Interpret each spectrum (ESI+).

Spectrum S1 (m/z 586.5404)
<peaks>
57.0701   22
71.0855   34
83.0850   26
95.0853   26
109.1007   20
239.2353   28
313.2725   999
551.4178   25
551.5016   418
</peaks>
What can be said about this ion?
Fragments are those of a diacylglycerol. Mass fits DG 16:0_16:0, C35H68O5, as [M+NH4]+.
Peaks: 551.5016 = C35H67O4+ loss of H2O + NH3; 313.2725 = C19H37O3+

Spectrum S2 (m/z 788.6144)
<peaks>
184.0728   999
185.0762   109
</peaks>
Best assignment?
Likely formula C44H86NO8P ([M+H]+, ion C44H87NO8P+). Class: Glycerophospholipids. Confidence 0.99.
Peaks: 184.0728 = C5H15NO4P+

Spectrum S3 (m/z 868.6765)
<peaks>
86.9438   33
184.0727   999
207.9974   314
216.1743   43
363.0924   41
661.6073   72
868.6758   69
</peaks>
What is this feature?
[M+H]+ of PC 42:3, C50H94NO8P (rule-based lipid annotation).
Peaks: 868.6758 = precursor; 216.1743 = C15H22N+; 184.0727 = C5H15NO4P+

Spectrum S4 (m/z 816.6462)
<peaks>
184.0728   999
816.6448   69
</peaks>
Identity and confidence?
Likely formula C46H90NO8P ([M+H]+, ion C46H91NO8P+). Class: Glycerophospholipids. Confidence 1.00.
Peaks: 816.6448 = precursor; 184.0728 = C5H15NO4P+

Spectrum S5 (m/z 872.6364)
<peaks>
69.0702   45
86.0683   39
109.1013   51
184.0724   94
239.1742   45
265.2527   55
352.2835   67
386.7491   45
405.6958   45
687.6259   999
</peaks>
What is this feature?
Lipid: PS 42:2 (C48H90NO10P, [M+H]+). Only the total of carbons and double bonds is known.
Peaks: 687.6259 = C45H83O4+ loss of C3H8NO6P; 352.2835 = C21H38NO3+; 265.2527 = C18H33O+; 109.1013 = C8H13+; 69.0702 = C5H9+

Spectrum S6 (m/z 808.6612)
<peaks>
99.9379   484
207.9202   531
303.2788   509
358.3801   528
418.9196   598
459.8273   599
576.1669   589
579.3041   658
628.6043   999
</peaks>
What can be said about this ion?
Not annotated.

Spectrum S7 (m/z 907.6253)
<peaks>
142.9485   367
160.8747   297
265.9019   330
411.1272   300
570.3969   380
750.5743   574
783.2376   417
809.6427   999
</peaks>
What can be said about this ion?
No annotation.

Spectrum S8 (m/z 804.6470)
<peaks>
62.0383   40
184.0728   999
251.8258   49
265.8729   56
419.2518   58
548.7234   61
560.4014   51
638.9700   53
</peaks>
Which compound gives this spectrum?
PC 37:0, C45H90NO8P, [M+H]+; phosphatidylcholine by its class-specific fragments. Only the total of carbons and double bonds is known.
Peaks: 184.0728 = C5H15NO4P+

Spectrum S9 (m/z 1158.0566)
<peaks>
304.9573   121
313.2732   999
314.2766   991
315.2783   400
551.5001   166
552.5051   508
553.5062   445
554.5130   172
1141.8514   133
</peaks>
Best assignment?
Unknown.

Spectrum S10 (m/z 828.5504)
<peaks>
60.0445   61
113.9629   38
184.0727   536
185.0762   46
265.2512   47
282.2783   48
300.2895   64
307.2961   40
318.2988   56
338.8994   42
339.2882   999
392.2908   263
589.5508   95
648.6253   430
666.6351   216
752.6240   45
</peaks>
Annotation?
Lipid: PC 40:9 (C48H78NO8P, [M+H]+). Only the total of carbons and double bonds is known.
Peaks: 392.2908 = C20H43NO4P+; 339.2882 = C21H39O3+; 318.2988 = C18H40NO3+; 300.2895 = C18H38NO2+; 282.2783 = C18H36NO+; 265.2512 = C18H33O+; 184.0727 = C5H15NO4P+; 60.0445 = C2H6NO+

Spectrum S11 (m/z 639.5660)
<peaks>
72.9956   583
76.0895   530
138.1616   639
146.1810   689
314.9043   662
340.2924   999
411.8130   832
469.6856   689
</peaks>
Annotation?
No annotation.

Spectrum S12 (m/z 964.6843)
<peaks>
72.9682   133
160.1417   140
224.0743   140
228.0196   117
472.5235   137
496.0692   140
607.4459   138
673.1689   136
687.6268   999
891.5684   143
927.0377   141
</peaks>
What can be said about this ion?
Fragments are those of a phosphatidylinositol. Mass fits PI 42:2, C51H95O13P, as [M+NH4]+. Sum composition; the individual chains are not resolved.
Peaks: 687.6268 = C45H83O4+

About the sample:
Organism: Homo sapiens
Instrument: Thermo Q Exactive Orbitrap
Sample metadata: genotype: empty vector control; extract: butanol-methanol 1:1; material: prostate cancer cells; strain: CWR22res; condition: CWR22res_EV; chromatography: Reversed phase; Acquity CSH C18 (100 x 2.1mm, 1.7um)
Dataset: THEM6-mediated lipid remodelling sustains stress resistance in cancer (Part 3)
